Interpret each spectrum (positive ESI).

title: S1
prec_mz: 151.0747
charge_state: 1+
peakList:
  91.055: 9  # C7H7+ loss of C2H4O2
  105.067: 5
  107.059: 4
  107.087: 100  # C8H11+ loss of CO2
  108.089: 13
  119.061: 6
  128.015: 8
  133.065: 7  # C9H9O+ loss of H2O
  140.025: 7
  151.074: 51  # C9H11O2+ precursor
Call: Level 2: Hydrocinnamic acid | C9H10O2 | [M+H]+ | O=C(O)CCc1ccccc1 Alternative with the same formula: 3,4-Dimethylbenzoic acid (Cc1ccc(C(=O)O)cc1C). Compound class: Phenylpropanoic acids. Retention time: 3.1 min.

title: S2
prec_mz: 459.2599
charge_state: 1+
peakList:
  86.096: 15  # C5H12N+
  98.059: 12  # C5H8NO+
  126.055: 12  # C6H8NO2+
  169.134: 40  # C9H17N2O+
  197.128: 75  # C10H17N2O2+
  263.139: 44  # C14H19N2O3+
  360.192: 100  # C19H26N3O4+ loss of C5H9NO
  361.197: 25
  430.261: 10
  459.259: 38  # C24H35N4O5+ precursor
Call: Ion C24H35N4O5+, likely [M+H]+ of C24H34N4O5; structure open. Class: Polypeptides. Confidence 0.96. Retention time: 2.6 min.
Possible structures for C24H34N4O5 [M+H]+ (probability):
- CC(C)C(N)C(=O)N1CCCC1C(=O)N1CCCC1C(=O)NC(Cc1ccccc1)C(=O)O (in silico) (23%)
- not listed (77%)

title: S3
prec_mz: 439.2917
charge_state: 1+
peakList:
  86.096: 40  # C5H12N+
  116.070: 30  # C5H10NO2+
  183.149: 55  # C10H19N2O+
  184.153: 9
  211.144: 97  # C11H19N2O2+
  212.145: 11
  229.156: 29  # C11H21N2O3+
  324.228: 71  # C17H30N3O3+
  326.208: 37  # C16H28N3O4+
  439.292: 100  # C22H39N4O5+ precursor
Call: Ion C22H39N4O5+, likely [M+H]+ of C22H38N4O5; structure open. Class: Polypeptides. Confidence 0.97. Retention time: 2.6 min.
Possible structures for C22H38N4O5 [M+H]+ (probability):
- CC(C)CC(N)C(=O)N1CCCC1C(=O)NC(CC(C)C)C(=O)N1CCCC1C(=O)O (in silico) (7%)
- CCC(C)C(N)C(=O)N1CCCC1C(=O)NC(CC(C)C)C(=O)N1CCCC1C(=O)O (in silico) (4%)
- CCC(C)C(NC(=O)C1CCCN1C(=O)C(N)CC(C)C)C(=O)N1CCCC1C(=O)O (in silico) (3%)
- not listed (86%)

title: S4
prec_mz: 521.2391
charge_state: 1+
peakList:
  107.048: 7  # C7H7O+
  136.075: 17
  154.075: 4
  155.084: 7
  261.124: 100  # C14H17N2O3+
  262.126: 20
  263.132: 4
Call: The ion is C28H33N4O6+. Class: Carboxylic acids and derivatives. Confidence 1.00. Retention time: 1.5 min.

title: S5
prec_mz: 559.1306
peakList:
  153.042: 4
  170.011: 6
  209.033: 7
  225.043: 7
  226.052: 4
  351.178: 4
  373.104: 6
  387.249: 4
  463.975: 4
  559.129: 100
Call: Unassigned. Retention time: 6.7 min.

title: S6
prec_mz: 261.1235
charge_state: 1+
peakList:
  84.080: 4
  86.059: 17
  91.053: 3
  103.051: 3
  114.054: 12  # C5H8NO2+
  120.081: 58  # C8H10N+
  121.085: 4
  170.068: 31  # C7H10N2O3+•
  233.129: 7  # C13H17N2O2+ loss of CO
  261.123: 100  # C14H17N2O3+ precursor
Call: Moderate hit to cyclo(Phe-4-Hyp), O=C1NC(Cc2ccccc2)C(=O)N2CC(O)CC12; C14H16N2O3 as [M+H]+. The formula is firmer than the structure. (Carboxylic acids and derivatives). Retention time: 2.4 min.

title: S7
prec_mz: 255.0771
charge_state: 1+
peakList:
  154.065: 21  # C11H8N+
  179.060: 9  # C12H7N2+ loss of C2H4O3
  180.070: 6
  181.076: 73  # C12H9N2+ loss of C2H2O3
  209.070: 65  # C13H9N2O+ loss of CH2O2
  227.081: 52  # C13H11N2O2+ loss of CO
  228.086: 7
  237.065: 48  # C14H9N2O2+ loss of H2O
  238.076: 8
  255.078: 100  # C14H11N2O3+ precursor
Call: Ion C14H11N2O3+, likely [M+H]+ of C14H10N2O3; structure open. Confidence 0.94. Retention time: 3.1 min.
Possible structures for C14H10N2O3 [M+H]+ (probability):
- 9H-Pyrido(3,4-b)indole-3-carboxylic acid, 1-acetyl-, CC(=O)c1nc(C(=O)O)cc2c1[nH]c1ccccc12 (15%)
- O=C(O)c1cc2c([nH]c3ccccc32)c(C=CO)n1 (in silico) (10%)
- not listed (75%)

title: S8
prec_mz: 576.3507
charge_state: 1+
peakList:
  110.071: 44  # C5H8N3+
  116.070: 12  # C5H10NO2+
  178.134: 35  # C10H16N3+
  183.149: 33  # C10H19N2O+
  211.145: 35  # C11H19N2O2+
  223.156: 45
  251.151: 63  # C12H19N4O2+
  326.208: 58
  461.287: 23
  576.350: 100  # C28H46N7O6+ precursor
Call: Ion C28H46N7O6+, likely [M+H]+ of C28H45N7O6; structure open. Class: Polypeptides. Confidence 1.00. Retention time: 2.5 min.
Possible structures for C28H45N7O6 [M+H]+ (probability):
- CC(C)CC(NC(=O)C1CCCN1C(=O)C(CC(C)C)NC(=O)C(N)Cc1cnc[nH]1)C(=O)N1CCCC1C(=O)O (13%)
- CCC(C)C(NC(=O)C1CCCN1C(=O)C(NC(=O)C(N)Cc1cnc[nH]1)C(C)CC)C(=O)N1CCCC1C(=O)O (in silico) (4%)
- CCC(C)C(NC(=O)C(N)Cc1cnc[nH]1)C(=O)N1CCCC1C(=O)NC(CC(C)C)C(=O)N1CCCC1C(=O)O (in silico) (3%)
- not listed (80%)

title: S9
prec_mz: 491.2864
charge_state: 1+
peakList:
  120.079: 4
  136.076: 25  # C8H10NO+
  229.155: 100  # C11H21N2O3+
  230.159: 14
  235.146: 9  # C13H19N2O2+
  263.138: 3
Call: The ion is C25H39N4O6+. Class: Carboxylic acids and derivatives. Confidence 0.99. Retention time: 2.5 min.

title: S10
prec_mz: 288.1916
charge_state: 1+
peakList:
  86.096: 100  # C5H12N+
  87.098: 5
  118.086: 8  # C5H12NO2+
  129.103: 9  # C6H13N2O+
  143.118: 4
  157.097: 4  # C7H13N2O2+
  171.113: 23  # C8H15N2O2+
  175.108: 25  # C7H15N2O3+
  288.191: 10  # C13H26N3O4+ precursor
Call: Ion C13H26N3O4+, likely [M+H]+ of C13H25N3O4; structure open. Class: Polypeptides. Confidence 1.00. Retention time: 2.1 min.
Possible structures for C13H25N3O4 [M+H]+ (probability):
- Leu-Gly-Val, CC(C)CC(N)C(=O)NCC(=O)NC(C(=O)O)C(C)C (28%)
- Ile-Gly-Val, CCC(C)C(N)C(=O)NCC(=O)NC(C(=O)O)C(C)C (17%)
- not listed (55%)

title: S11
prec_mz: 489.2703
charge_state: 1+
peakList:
  86.096: 10  # C5H12N+
  136.076: 46  # C8H10NO+
  211.141: 15  # C6H19N4O4+
  229.154: 100  # C11H21N2O3+
  230.159: 15
  235.146: 11  # C13H19N2O2+
  263.139: 9  # C14H19N2O3+
  374.208: 8  # C20H28N3O4+
  376.186: 12  # C19H26N3O5+
  489.270: 16  # C25H37N4O6+ precursor
Call: Ion C25H37N4O6+, likely [M+H]+ of C25H36N4O6; structure open. Confidence 0.94. Retention time: 2.5 min.

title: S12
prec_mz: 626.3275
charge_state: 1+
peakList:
  116.071: 22  # C5H10NO2+
  183.149: 38  # C10H19N2O+
  188.045: 60  # C9H6N3O2+
  206.054: 26
  211.145: 100  # C11H19N2O2+
  273.138: 83  # C19H17N2+
  301.128: 65
  326.207: 71
  398.183: 90  # C20H24N5O4+
  511.267: 20
Call: Ion C31H44N7O7+, likely [M+H]+ of C31H43N7O7; structure open. Class: Carboxylic acids and derivatives. Confidence 0.92. Retention time: 3.3 min.

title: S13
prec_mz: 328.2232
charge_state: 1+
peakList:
  86.097: 13  # C5H12N+
  110.071: 5  # C5H8N3+
  169.133: 32  # C9H17N2O+
  170.137: 5
  183.150: 7  # C10H19N2O+
  197.128: 19  # C10H17N2O2+
  215.139: 39  # C10H19N2O3+
  229.154: 100  # C11H21N2O3+ loss of C5H9NO
  230.160: 11
  328.223: 33  # C16H30N3O4+ precursor
Call: Ion C16H30N3O4+, likely [M+H]+ of C16H29N3O4; structure open. Class: Carboxylic acids and derivatives. Confidence 0.96. Retention time: 2.3 min.
Possible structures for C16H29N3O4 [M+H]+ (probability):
- Diprotin B, CC(C)CC(NC(=O)C1CCCN1C(=O)C(N)C(C)C)C(=O)O (50%)
- CCC(C)C(NC(=O)C1CCCN1C(=O)C(N)C(C)C)C(=O)O (31%)
- not listed (19%)

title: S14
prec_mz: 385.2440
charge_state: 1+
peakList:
  86.096: 11  # C5H12N+
  169.134: 24  # C9H17N2O+
  183.150: 25  # C10H19N2O+
  189.124: 10  # C8H17N2O3+
  197.129: 46  # C10H17N2O2+
  211.144: 26  # C11H19N2O2+
  286.176: 100  # C13H24N3O4+ loss of C5H9NO
  287.177: 20
  310.209: 16
  385.244: 84  # C18H33N4O5+ precursor
Call: Ion C18H33N4O5+, likely [M+H]+ of C18H32N4O5; structure open. Class: Polypeptides. Confidence 0.96. Retention time: 2.1 min.
Possible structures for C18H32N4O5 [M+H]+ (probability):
- CC(C)CC(NC(=O)C1CCCN1C(=O)C(N)C(C)C)C(=O)NCC(=O)O (in silico) (15%)
- CCC(C)C(NC(=O)C1CCCN1C(=O)C(N)C(C)C)C(=O)NCC(=O)O (in silico) (4%)
- not listed (81%)

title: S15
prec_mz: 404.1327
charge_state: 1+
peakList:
  84.080: 10  # C5H10N+
  119.034: 4
  129.101: 7  # C6H13N2O+
  136.061: 100
  137.065: 8
  147.076: 8  # C5H11N2O3+
  213.017: 7
  244.129: 20  # C10H18N3O4+
  299.209: 6
  404.131: 9  # C14H23N5O7P+ precursor
Call: Ion C14H23N5O7P+, likely [M+H]+ of C14H22N5O7P; structure open. Class: Purine nucleotides. Confidence 0.94. Retention time: 2.2 min.

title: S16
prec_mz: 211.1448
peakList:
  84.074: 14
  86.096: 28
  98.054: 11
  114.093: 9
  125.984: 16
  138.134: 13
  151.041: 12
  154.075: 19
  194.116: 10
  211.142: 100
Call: Unassigned. Retention time: 4.5 min.

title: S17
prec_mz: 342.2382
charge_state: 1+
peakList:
  86.097: 17  # C5H12N+
  183.149: 11  # C10H19N2O+
  211.144: 13  # C11H19N2O2+
  229.154: 100  # C11H21N2O3+
  230.160: 11
  342.237: 19  # C17H32N3O4+ precursor
Call: Neutral formula C17H31N3O4 ([M+H]+); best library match diprotin A, SMILES CCC(C)C(N)C(=O)N1CCCC1C(=O)NC(C(=O)O)C(C)CC. A positional isomer or stereoisomer could give the same spectrum. Class: Carboxylic acids and derivatives. Retention time: 2.5 min.

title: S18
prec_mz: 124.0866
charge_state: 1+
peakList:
  81.033: 1
  83.060: 11  # C4H7N2+ loss of C2H3N
  84.052: 2
  96.072: 1
  105.068: 1
  106.074: 1
  107.061: 2  # C6H7N2+ loss of NH3
  108.052: 1
  122.015: 1
  124.087: 100  # C6H10N3+ precursor
Call: The ion is C6H10N3+. Confidence 1.00. Retention time: 8.1 min.

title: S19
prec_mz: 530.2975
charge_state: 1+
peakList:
  120.081: 4  # C8H10N+
  127.086: 15  # C6H11N2O+
  155.082: 18  # C7H11N2O2+
  229.155: 100  # C11H21N2O3+
  230.158: 12
  274.156: 4
  302.150: 11  # C16H20N3O3+
  376.223: 8  # C20H30N3O4+
  399.202: 4  # C21H27N4O4+
  530.297: 16  # C27H40N5O6+ precursor
Call: Ion C27H40N5O6+, likely [M+H]+ of C27H39N5O6; structure open. Class: Polypeptides. Confidence 0.98. Retention time: 2.7 min.
Possible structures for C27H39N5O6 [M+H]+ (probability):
- CCC(C)C(NC(=O)C1CCCN1C(=O)C(Cc1ccccc1)NC(=O)C1CCCN1C(=O)CN)C(=O)O (49%)
- CC(C)CC(NC(=O)C1CCCN1C(=O)C(Cc1ccccc1)NC(=O)C1CCCN1C(=O)CN)C(=O)O (21%)
- not listed (30%)

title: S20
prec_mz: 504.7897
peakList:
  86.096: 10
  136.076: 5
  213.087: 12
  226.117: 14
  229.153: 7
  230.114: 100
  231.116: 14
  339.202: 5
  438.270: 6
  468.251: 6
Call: Not annotated. Retention time: 2.6 min.

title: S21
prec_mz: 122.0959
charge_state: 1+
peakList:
  105.070: 100  # C8H9+ loss of NH3
  112.966: 9
  113.954: 10
  122.092: 17
Call: The ion is C8H12N+. Confidence 1.00. Retention time: 4.2 min.

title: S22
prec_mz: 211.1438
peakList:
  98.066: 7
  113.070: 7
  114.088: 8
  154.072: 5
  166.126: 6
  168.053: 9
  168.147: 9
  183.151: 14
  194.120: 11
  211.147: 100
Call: Not annotated. Retention time: 5.5 min.

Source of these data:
Source given for the study: Homo sapiens
MS platform: maXis
Material: culture supernatant
Strain: Gardnerella vaginalis JCP8066
Setting: anaerobic
Medium: reinforced clostridial medium
Extract: SPE, 100% methanol elution
Method: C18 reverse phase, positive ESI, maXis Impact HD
Title: HMP cultures full set
Tags: bacteria, cultures, gut
Repository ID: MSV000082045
